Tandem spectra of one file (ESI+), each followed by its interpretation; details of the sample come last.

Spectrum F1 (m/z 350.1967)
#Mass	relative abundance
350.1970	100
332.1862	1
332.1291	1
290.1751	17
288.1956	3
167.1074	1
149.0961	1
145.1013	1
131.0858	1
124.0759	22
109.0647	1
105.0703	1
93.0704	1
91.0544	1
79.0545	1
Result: Ion formula probably C19H28NO5+. RT = 3.9 min.
Annotated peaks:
m/z 350.1970 precursor
m/z 290.1751 C17H24NO3+ (loss of C2H4O2)
m/z 288.1956 C18H26NO2+ (loss of CH2O3)
m/z 145.1013 C11H13+
m/z 131.0858 C10H11+
m/z 124.0759 C7H10NO+
m/z 93.0704 C7H9+
m/z 91.0544 C7H7+
m/z 79.0545 C6H7+

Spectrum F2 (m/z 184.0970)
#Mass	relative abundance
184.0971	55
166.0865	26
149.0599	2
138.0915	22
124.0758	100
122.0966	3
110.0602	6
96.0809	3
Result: Likely formula C9H13NO3 ([M+H]+, ion C9H14NO3+). RT = 4.0 min.
Possible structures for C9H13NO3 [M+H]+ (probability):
CC1(C)OC(=O)C2C(=O)NCCC21: 7%
O=C(O)CC12CCCN1C(=O)CC2 (in silico): 4%
not listed: 89%
Annotated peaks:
m/z 184.0971 precursor
m/z 166.0865 C9H12NO2+ (loss of H2O)
m/z 138.0915 C8H12NO+ (loss of CH2O2)
m/z 124.0758 C7H10NO+ (loss of C2H4O2)
m/z 110.0602 C6H8NO+ (loss of C3H6O2)

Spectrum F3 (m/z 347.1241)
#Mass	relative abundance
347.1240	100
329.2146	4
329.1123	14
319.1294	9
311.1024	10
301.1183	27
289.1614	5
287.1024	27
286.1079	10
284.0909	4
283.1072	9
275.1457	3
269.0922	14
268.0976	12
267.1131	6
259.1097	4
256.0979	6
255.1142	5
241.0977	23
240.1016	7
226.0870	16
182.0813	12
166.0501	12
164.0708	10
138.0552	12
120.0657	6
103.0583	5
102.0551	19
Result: Likely formula C17H18N2O6 ([M+H]+, ion C17H19N2O6+). RT = 4.1 min.
Annotated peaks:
m/z 347.1240 precursor
m/z 329.1123 C17H17N2O5+ (loss of H2O)
m/z 319.1294 C16H19N2O5+ (loss of CO)
m/z 311.1024 C17H15N2O4+ (loss of 2 H2O)
m/z 301.1183 C16H17N2O4+ (loss of CH2O2)
m/z 287.1024 C15H15N2O4+ (loss of C2H4O2)
m/z 286.1079 C16H16NO4+ (loss of CH3NO2)
m/z 283.1072 C16H15N2O3+ (loss of CH2O2 + H2O)
m/z 269.0922 C15H13N2O3+ (loss of C2H6O3)
m/z 268.0976 C16H14NO3+ (loss of CH5NO3)
m/z 267.1131 C16H15N2O2+ (loss of CH4O4)
m/z 256.0979 C15H14NO3+ (loss of C2H5NO3)
m/z 255.1142 C15H15N2O2+ (loss of C2H4O4)
m/z 241.0977 C14H13N2O2+ (loss of C3H6O4)
m/z 240.1016 C15H14NO2+ (loss of C2H5NO4)
m/z 226.0870 C14H12NO2+ (loss of C3H7NO4)
m/z 182.0813 C9H12NO3+ (loss of C8H7NO3)
m/z 166.0501 C8H8NO3+ (loss of C9H11NO3)
m/z 164.0708 C9H10NO2+ (loss of C8H9NO4)
m/z 138.0552 C7H8NO2+
m/z 120.0657 C4H10NO3+
m/z 102.0551 C4H8NO2+

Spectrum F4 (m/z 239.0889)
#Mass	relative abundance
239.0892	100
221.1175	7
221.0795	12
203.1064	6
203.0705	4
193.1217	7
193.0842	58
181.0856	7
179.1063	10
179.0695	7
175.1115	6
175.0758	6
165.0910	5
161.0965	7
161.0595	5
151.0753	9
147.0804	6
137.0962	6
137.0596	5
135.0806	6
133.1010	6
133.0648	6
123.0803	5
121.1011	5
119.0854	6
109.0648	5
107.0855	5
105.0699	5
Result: Likely formula C10H16O5 ([M+Na]+, ion C10H16NaO5+). RT = 3.8 min.
Annotated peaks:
m/z 239.0892 precursor
m/z 221.0795 C10H14NaO4+ (loss of H2O)
m/z 193.0842 C9H14NaO3+ (loss of CH2O2)
m/z 181.0856 C10H13O3+ (loss of H3NaO2)
m/z 165.0910 C10H13O2+ (loss of H3NaO3)
m/z 161.0595 C10H9O2+ (loss of H7NaO3)
m/z 151.0753 C9H11O2+ (loss of CH5NaO3)
m/z 147.0804 C10H11O+ (loss of H5NaO4)
m/z 137.0962 C9H13O+ (loss of CH3NaO4)
m/z 137.0596 C8H9O2+ (loss of C2H7NaO3)
m/z 135.0806 C9H11O+ (loss of CH5NaO4)
m/z 133.0648 C9H9O+ (loss of CH7NaO4)
m/z 123.0803 C8H11O+ (loss of C2H5NaO4)
m/z 121.1011 C9H13+ (loss of CH3NaO5)
m/z 119.0854 C9H11+ (loss of CH5NaO5)
m/z 109.0648 C7H9O+ (loss of C3H7NaO4)
m/z 107.0855 C8H11+ (loss of C2H5NaO5)
m/z 105.0699 C8H9+ (loss of C2H7NaO5)

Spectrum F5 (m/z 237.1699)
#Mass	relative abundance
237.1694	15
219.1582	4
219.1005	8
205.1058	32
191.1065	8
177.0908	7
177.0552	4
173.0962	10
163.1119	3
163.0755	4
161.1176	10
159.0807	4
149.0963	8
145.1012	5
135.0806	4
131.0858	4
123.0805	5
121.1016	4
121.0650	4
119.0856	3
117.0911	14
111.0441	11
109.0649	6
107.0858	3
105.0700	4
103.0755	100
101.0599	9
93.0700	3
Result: Likely formula C11H24O5 ([M+H]+, ion C11H25O5+). Likely class: Organooxygen compounds. RT = 3.9 min.
Annotated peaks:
m/z 237.1694 precursor
m/z 161.1176 C8H17O3+ (loss of C3H8O2)
m/z 149.0963 C10H13O+ (loss of CH12O4)
m/z 135.0806 C9H11O+ (loss of C2H14O4)
m/z 123.0805 C8H11O+ (loss of C3H14O4)
m/z 121.0650 C8H9O+ (loss of C3H16O4)
m/z 117.0911 C6H13O2+ (loss of C5H12O3)
m/z 111.0441 C6H7O2+ (loss of C5H18O3)
m/z 109.0649 C7H9O+ (loss of C4H16O4)
m/z 103.0755 C5H11O2+ (loss of C6H14O3)
m/z 101.0599 C5H9O2+ (loss of C6H16O3)

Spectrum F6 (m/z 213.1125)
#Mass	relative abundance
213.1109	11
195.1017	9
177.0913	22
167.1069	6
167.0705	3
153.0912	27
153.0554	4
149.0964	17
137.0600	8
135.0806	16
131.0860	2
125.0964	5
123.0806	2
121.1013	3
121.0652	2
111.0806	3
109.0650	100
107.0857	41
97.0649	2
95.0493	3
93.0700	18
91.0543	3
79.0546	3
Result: The ion is C11H17O4+. RT = 3.9 min.
Annotated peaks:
m/z 213.1109 precursor
m/z 195.1017 C11H15O3+ (loss of H2O)
m/z 177.0913 C11H13O2+ (loss of 2 H2O)
m/z 167.1069 C10H15O2+ (loss of CH2O2)
m/z 153.0912 C9H13O2+ (loss of C2H4O2)
m/z 149.0964 C10H13O+ (loss of CH2O2 + H2O)
m/z 137.0600 C8H9O2+ (loss of C3H8O2)
m/z 135.0806 C9H11O+ (loss of C2H6O3)
m/z 125.0964 C8H13O+ (loss of C3H4O3)
m/z 109.0650 C7H9O+ (loss of C4H8O3)
m/z 107.0857 C8H11+ (loss of C3H6O4)
m/z 93.0700 C7H9+ (loss of C4H8O4)

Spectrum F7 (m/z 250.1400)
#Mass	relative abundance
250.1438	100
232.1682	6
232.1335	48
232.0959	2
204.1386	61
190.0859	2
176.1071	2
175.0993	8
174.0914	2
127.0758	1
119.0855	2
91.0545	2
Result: No annotation. RT = 4.1 min

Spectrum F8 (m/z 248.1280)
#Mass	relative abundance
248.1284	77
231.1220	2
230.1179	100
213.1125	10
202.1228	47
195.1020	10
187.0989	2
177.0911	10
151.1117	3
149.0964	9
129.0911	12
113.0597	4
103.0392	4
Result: Likely formula C14H17NO3 ([M+H]+, ion C14H18NO3+). RT = 3.8 min.
Annotated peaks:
m/z 248.1284 precursor
m/z 230.1179 C14H16NO2+ (loss of H2O)
m/z 202.1228 C13H16NO+ (loss of CH2O2)
m/z 195.1020 C11H15O3+ (loss of C3H3N)
m/z 177.0911 C11H13O2+ (loss of C3H5NO)
m/z 149.0964 C10H13O+ (loss of C4H5NO2)
m/z 129.0911 C7H13O2+ (loss of C7H5NO)
m/z 113.0597 C6H9O2+ (loss of C8H9NO)

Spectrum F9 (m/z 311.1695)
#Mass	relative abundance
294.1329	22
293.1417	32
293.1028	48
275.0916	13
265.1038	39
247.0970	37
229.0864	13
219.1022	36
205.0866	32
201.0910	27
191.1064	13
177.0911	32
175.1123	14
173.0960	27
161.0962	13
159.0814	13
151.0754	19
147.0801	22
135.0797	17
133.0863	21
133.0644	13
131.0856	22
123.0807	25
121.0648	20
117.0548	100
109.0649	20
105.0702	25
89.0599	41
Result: Likely formula C13H26O8 ([M+H]+, ion C13H27O8+). RT = 3.8 min.
Possible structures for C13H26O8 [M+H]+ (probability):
COC(=O)COCCOCCOCCOCCOCCO: 19%
not listed: 81%
Annotated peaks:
m/z 191.1064 C12H15O2+ (loss of CH12O6)
m/z 177.0911 C11H13O2+ (loss of C2H14O6)
m/z 175.1123 C12H15O+ (loss of CH12O7)
m/z 161.0962 C11H13O+ (loss of C2H14O7)
m/z 159.0814 C11H11O+ (loss of C2H16O7)
m/z 151.0754 C9H11O2+ (loss of C4H16O6)
m/z 147.0801 C10H11O+ (loss of C3H16O7)
m/z 135.0797 C9H11O+ (loss of C4H16O7)
m/z 133.0863 C6H13O3+ (loss of C7H14O5)
m/z 133.0644 C9H9O+ (loss of C4H18O7)
m/z 131.0856 C10H11+ (loss of C3H16O8)
m/z 123.0807 C8H11O+ (loss of C5H16O7)
m/z 121.0648 C8H9O+ (loss of C5H18O7)
m/z 117.0548 C5H9O3+ (loss of C8H18O5)
m/z 109.0649 C7H9O+
m/z 105.0702 C8H9+
m/z 89.0599 C4H9O2+

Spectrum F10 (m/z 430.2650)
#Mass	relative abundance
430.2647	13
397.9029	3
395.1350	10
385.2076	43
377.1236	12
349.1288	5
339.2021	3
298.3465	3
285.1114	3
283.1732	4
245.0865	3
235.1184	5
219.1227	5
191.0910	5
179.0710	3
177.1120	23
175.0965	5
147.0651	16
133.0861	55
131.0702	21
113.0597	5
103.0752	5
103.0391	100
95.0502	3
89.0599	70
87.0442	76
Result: Likely formula C18H36O10 ([M+NH4]+, ion C18H40NO10+). RT = 3.6 min.
Possible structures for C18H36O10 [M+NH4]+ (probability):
CCOC(=O)COCCOCCOCCOCCOCCOCCOCCO: 35%
COC(=O)CCOCCOCCOCCOCCOCCOCCOCCO: 13%
not listed: 52%
Annotated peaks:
m/z 430.2647 precursor
m/z 385.2076 C16H33O10+ (loss of C2H7N)
m/z 235.1184 C10H19O6+ (loss of C8H21NO4)
m/z 219.1227 C10H19O5+
m/z 191.0910 C8H15O5+
m/z 177.1120 C8H17O4+
m/z 175.0965 C8H15O4+
m/z 147.0651 C6H11O4+
m/z 133.0861 C6H13O3+
m/z 131.0702 C6H11O3+
m/z 113.0597 C6H9O2+
m/z 103.0752 C5H11O2+
m/z 103.0391 C4H7O3+
m/z 89.0599 C4H9O2+
m/z 87.0442 C4H7O2+

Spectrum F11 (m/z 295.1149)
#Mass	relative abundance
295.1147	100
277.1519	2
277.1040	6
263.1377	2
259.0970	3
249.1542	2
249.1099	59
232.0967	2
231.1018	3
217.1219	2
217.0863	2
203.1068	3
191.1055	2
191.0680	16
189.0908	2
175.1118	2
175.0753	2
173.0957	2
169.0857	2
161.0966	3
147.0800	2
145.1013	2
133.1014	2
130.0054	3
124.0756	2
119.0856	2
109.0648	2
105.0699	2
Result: The ion is C13H20NaO6+. Another ion of the same compound would help confirm this. RT = 4.1 min.
Annotated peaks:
m/z 295.1147 precursor
m/z 277.1040 C13H18NaO5+ (loss of H2O)
m/z 249.1099 C12H18NaO4+ (loss of CH2O2)
m/z 217.0863 C13H13O3+ (loss of H7NaO3)
m/z 203.1068 C13H15O2+ (loss of H5NaO4)
m/z 191.0680 C9H12NaO3+ (loss of C4H8O3)
m/z 161.0966 C11H13O+ (loss of C2H7NaO5)

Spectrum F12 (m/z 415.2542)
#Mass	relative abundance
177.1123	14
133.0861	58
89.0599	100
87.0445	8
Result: [M+H]+ of C18H38O10: Nonaethylene glycol, OCCOCCOCCOCCOCCOCCOCCOCCOCCO. RT = 3.8 min.
Possible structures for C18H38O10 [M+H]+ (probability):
Nonaethylene glycol, OCCOCCOCCOCCOCCOCCOCCOCCOCCO: 92%
not listed: 8%
Annotated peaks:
m/z 177.1123 C8H17O4+
m/z 133.0861 C6H13O3+
m/z 89.0599 C4H9O2+
m/z 87.0445 C4H7O2+

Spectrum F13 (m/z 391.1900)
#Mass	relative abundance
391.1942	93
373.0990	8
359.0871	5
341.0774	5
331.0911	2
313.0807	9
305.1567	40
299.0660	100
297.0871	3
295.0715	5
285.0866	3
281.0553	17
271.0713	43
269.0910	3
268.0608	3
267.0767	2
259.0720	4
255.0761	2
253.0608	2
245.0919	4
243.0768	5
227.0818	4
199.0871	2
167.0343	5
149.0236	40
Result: No annotation. RT = 4.1 min

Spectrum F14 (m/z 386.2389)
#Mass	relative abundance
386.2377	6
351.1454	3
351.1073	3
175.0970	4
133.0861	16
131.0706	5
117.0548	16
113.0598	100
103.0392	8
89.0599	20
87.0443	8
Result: Likely formula C16H32O9 ([M+NH4]+, ion C16H36NO9+). RT = 4.1 min.
Annotated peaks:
m/z 386.2377 precursor
m/z 133.0861 C6H13O3+
m/z 131.0706 C6H11O3+
m/z 117.0548 C5H9O3+
m/z 113.0598 C6H9O2+
m/z 103.0392 C4H7O3+
m/z 89.0599 C4H9O2+
m/z 87.0443 C4H7O2+

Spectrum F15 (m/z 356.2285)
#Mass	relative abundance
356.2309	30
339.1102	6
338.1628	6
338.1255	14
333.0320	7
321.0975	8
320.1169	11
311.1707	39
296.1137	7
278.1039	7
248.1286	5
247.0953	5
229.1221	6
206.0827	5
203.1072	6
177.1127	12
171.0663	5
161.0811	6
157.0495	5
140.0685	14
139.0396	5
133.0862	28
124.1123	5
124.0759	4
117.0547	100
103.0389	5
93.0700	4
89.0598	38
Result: Likely formula C15H30O8 ([M+NH4]+, ion C15H34NO8+). RT = 3.8 min.
Annotated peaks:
m/z 356.2309 precursor
m/z 311.1707 C13H27O8+ (loss of C2H7N)
m/z 177.1127 C8H17O4+ (loss of C7H17NO4)
m/z 171.0663 C8H11O4+ (loss of C7H23NO4)
m/z 161.0811 C7H13O4+ (loss of C8H21NO4)
m/z 157.0495 C7H9O4+ (loss of C8H25NO4)
m/z 139.0396 C7H7O3+
m/z 133.0862 C6H13O3+
m/z 117.0547 C5H9O3+
m/z 103.0389 C4H7O3+
m/z 93.0700 C7H9+
m/z 89.0598 C4H9O2+

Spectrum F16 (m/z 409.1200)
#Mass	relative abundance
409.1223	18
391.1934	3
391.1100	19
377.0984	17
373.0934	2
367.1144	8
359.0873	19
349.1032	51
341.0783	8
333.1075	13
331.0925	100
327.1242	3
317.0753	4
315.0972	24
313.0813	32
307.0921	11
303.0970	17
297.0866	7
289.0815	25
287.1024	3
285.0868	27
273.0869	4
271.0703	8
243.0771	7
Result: Not annotated. RT = 3.8 min

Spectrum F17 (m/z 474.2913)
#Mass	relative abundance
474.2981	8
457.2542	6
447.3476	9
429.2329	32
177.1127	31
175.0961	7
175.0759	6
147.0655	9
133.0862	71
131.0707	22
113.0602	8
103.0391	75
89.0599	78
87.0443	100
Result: Likely formula C20H40O11 ([M+NH4]+, ion C20H44NO11+). RT = 3.9 min.
Possible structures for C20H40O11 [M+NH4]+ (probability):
CCOC(=O)COCCOCCOCCOCCOCCOCCOCCOCCO (in silico): 19%
not listed: 81%
Annotated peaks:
m/z 429.2329 C18H37O11+ (loss of C2H7N)
m/z 177.1127 C8H17O4+
m/z 175.0961 C8H15O4+
m/z 175.0759 C11H11O2+
m/z 147.0655 C6H11O4+
m/z 133.0862 C6H13O3+
m/z 131.0707 C6H11O3+
m/z 113.0602 C6H9O2+
m/z 103.0391 C4H7O3+
m/z 89.0599 C4H9O2+
m/z 87.0443 C4H7O2+

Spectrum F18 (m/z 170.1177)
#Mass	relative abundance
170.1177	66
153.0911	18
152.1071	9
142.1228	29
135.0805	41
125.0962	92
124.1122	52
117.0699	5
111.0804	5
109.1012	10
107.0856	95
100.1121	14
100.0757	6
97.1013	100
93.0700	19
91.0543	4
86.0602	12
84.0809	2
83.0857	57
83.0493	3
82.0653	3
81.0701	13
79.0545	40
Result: The ion is C9H16NO2+. RT = 4.0 min.
Annotated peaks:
m/z 170.1177 precursor
m/z 153.0911 C9H13O2+ (loss of NH3)
m/z 152.1071 C9H14NO+ (loss of H2O)
m/z 142.1228 C8H16NO+ (loss of CO)
m/z 135.0805 C9H11O+ (loss of H2O + NH3)
m/z 125.0962 C8H13O+ (loss of CH3NO)
m/z 124.1122 C8H14N+ (loss of CH2O2)
m/z 117.0699 C9H9+ (loss of 2 H2O + NH3)
m/z 111.0804 C7H11O+ (loss of C2H5NO)
m/z 109.1012 C8H13+ (loss of CH3NO2)
m/z 107.0856 C8H11+ (loss of CH5NO2)
m/z 100.1121 C6H14N+ (loss of C3H2O2)
m/z 100.0757 C5H10NO+ (loss of C4H6O)
m/z 97.1013 C7H13+ (loss of C2H3NO2)
m/z 93.0700 C7H9+ (loss of C2H7NO2)
m/z 86.0602 C4H8NO+ (loss of C5H8O)
m/z 83.0857 C6H11+ (loss of C3H5NO2)
m/z 81.0701 C6H9+ (loss of C3H7NO2)
m/z 79.0545 C6H7+ (loss of C3H9NO2)

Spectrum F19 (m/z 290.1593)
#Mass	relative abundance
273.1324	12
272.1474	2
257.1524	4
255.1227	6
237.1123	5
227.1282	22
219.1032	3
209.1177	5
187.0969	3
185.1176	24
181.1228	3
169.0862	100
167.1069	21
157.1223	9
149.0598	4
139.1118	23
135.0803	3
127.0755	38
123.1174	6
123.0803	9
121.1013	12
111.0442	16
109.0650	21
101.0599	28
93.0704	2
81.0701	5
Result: The ion is C13H24NO6+. RT = 3.7 min.
Annotated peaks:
m/z 255.1227 C13H19O5+ (loss of H2O + NH3)
m/z 237.1123 C13H17O4+ (loss of 2 H2O + NH3)
m/z 227.1282 C12H19O4+ (loss of CH5NO2)
m/z 209.1177 C12H17O3+ (loss of CH7NO3)
m/z 185.1176 C10H17O3+ (loss of C3H7NO3)
m/z 169.0862 C9H13O3+ (loss of C4H11NO3)
m/z 167.1069 C10H15O2+ (loss of C3H9NO4)
m/z 157.1223 C9H17O2+ (loss of C4H7NO4)
m/z 149.0598 C9H9O2+ (loss of C4H15NO4)
m/z 139.1118 C9H15O+ (loss of C4H9NO5)
m/z 127.0755 C7H11O2+ (loss of C6H13NO4)
m/z 123.1174 C9H15+ (loss of C4H9NO6)
m/z 123.0803 C8H11O+ (loss of C5H13NO5)
m/z 121.1013 C9H13+ (loss of C4H11NO6)
m/z 111.0442 C6H7O2+ (loss of C7H17NO4)
m/z 109.0650 C7H9O+ (loss of C6H15NO5)
m/z 101.0599 C5H9O2+ (loss of C8H15NO4)
m/z 81.0701 C6H9+

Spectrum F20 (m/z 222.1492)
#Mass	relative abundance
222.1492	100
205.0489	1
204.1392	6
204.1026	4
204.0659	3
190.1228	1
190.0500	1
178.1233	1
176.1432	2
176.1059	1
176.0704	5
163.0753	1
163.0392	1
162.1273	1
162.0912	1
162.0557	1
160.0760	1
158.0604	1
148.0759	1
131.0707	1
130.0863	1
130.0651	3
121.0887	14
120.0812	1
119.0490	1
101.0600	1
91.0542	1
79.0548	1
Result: The ion is C13H20NO2+. RT = 3.7 min.
Annotated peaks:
m/z 222.1492 precursor
m/z 204.1392 C13H18NO+ (loss of H2O)
m/z 190.1228 C12H16NO+ (loss of CH4O)
m/z 178.1233 C11H16NO+ (loss of C2H4O)
m/z 176.1432 C12H18N+ (loss of CH2O2)
m/z 163.0753 C10H11O2+ (loss of C3H9N)
m/z 162.1273 C11H16N+ (loss of C2H4O2)
m/z 162.0912 C10H12NO+ (loss of C3H8O)
m/z 160.0760 C10H10NO+ (loss of C3H10O)
m/z 148.0759 C9H10NO+ (loss of C4H10O)
m/z 130.0863 C6H12NO2+ (loss of C7H8)
m/z 121.0887 C8H11N+•
m/z 120.0812 C8H10N+ (loss of C5H10O2)
m/z 119.0490 C8H7O+ (loss of C5H13NO)
m/z 101.0600 C5H9O2+ (loss of C8H11N)
m/z 91.0542 C7H7+ (loss of C6H13NO2)
m/z 79.0548 C6H7+ (loss of C7H13NO2)

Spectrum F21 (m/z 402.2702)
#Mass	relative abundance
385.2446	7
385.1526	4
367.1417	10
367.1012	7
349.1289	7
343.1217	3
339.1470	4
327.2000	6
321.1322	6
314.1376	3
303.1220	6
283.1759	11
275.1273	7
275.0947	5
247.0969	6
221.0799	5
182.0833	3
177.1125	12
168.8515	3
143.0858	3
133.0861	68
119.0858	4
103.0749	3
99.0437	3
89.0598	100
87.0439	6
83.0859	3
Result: Likely formula C17H36O9 ([M+NH4]+, ion C17H40NO9+). Likely class: Organooxygen compounds. RT = 4.0 min.
Annotated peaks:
m/z 385.2446 C17H37O9+ (loss of NH3)
m/z 283.1759 C12H27O7+ (loss of C5H13NO2)
m/z 177.1125 C8H17O4+
m/z 133.0861 C6H13O3+
m/z 89.0598 C4H9O2+
m/z 87.0439 C4H7O2+

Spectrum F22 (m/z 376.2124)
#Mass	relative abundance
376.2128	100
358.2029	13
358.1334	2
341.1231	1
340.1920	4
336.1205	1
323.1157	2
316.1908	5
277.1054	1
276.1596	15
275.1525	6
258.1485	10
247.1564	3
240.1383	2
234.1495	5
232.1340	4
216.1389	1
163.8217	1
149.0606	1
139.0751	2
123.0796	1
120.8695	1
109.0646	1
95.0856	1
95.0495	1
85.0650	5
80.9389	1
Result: The ion is C21H30NO5+. RT = 4.0 min.
Annotated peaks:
m/z 376.2128 precursor
m/z 358.2029 C21H28NO4+ (loss of H2O)
m/z 340.1920 C21H26NO3+ (loss of 2 H2O)
m/z 316.1908 C19H26NO3+ (loss of C2H4O2)
m/z 276.1596 C16H22NO3+ (loss of C5H8O2)
m/z 275.1525 C16H21NO3+•
m/z 258.1485 C16H20NO2+ (loss of C5H10O3)
m/z 247.1564 C15H21NO2+•
m/z 240.1383 C16H18NO+ (loss of C5H12O4)
m/z 234.1495 C14H20NO2+ (loss of C7H10O3)
m/z 232.1340 C14H18NO2+ (loss of C7H12O3)
m/z 216.1389 C14H18NO+ (loss of C7H12O4)
m/z 149.0606 C9H9O2+
m/z 139.0751 C8H11O2+
m/z 109.0646 C7H9O+
m/z 95.0856 C7H11+
m/z 95.0495 C6H7O+
m/z 85.0650 C5H9O+

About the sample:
Sample origin: Pseudo-nitzschia delicatissima
Instrument: Q-Exactive
Extract: filtered (DOM)
Material: culture dissolved organic matter
Project: Pseudonitzschia Metabolomes
